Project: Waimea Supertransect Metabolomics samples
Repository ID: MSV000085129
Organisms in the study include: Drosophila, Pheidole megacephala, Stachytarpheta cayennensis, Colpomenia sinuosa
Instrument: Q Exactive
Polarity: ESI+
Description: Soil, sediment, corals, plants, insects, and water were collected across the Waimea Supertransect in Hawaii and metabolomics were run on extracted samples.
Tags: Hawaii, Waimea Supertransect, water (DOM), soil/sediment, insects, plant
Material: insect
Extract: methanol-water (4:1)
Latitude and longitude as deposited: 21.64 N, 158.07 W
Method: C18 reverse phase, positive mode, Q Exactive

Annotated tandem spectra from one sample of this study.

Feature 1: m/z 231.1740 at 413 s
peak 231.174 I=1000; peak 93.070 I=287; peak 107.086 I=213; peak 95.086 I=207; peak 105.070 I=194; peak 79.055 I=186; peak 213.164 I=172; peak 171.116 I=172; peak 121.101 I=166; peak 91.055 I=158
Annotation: The ion is C16H23O+. (p = 1.00).
Fragment ions: m/z 79.055 C6H7+; m/z 91.055 C7H7+; m/z 93.070 C7H9+; m/z 95.086 C7H11+; m/z 105.070 C8H9+; m/z 107.086 C8H11+; m/z 121.101 C9H13+; m/z 171.116 C13H15+; m/z 213.164 C16H21+; m/z 231.174 C16H23O+ precursor

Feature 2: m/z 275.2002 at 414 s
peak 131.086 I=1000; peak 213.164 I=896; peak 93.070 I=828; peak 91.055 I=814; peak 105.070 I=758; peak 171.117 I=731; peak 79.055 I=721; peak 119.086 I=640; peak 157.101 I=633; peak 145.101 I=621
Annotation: The ion is C18H27O2+. (p = 0.99).
Fragment ions: m/z 79.055 C6H7+; m/z 91.055 C7H7+; m/z 93.070 C7H9+; m/z 105.070 C8H9+; m/z 119.086 C9H11+; m/z 131.086 C10H11+; m/z 145.101 C11H13+; m/z 157.101 C12H13+; m/z 171.117 C13H15+; m/z 213.164 C16H21+

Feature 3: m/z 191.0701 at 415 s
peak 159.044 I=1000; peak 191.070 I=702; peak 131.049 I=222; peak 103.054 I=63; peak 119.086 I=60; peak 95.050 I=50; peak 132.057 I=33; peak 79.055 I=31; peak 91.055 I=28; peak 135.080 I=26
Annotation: Level 3: related to the [M+H-H2O]+ ion of Sinapyl alcohol, COc1cc(C=CCO)cc(OC)c1O, with -H2 (-2.0157 Da). That gives C11H11O3+. The scaffold is a hypothesis.
Fragment ions: m/z 79.055 C6H7+; m/z 91.055 C7H7+; m/z 95.050 C6H7O+; m/z 103.054 C8H7+; m/z 119.086 C9H11+; m/z 131.049 C9H7O+; m/z 135.080 C9H11O+; m/z 159.044 C10H7O2+; m/z 191.070 C11H11O3+ precursor
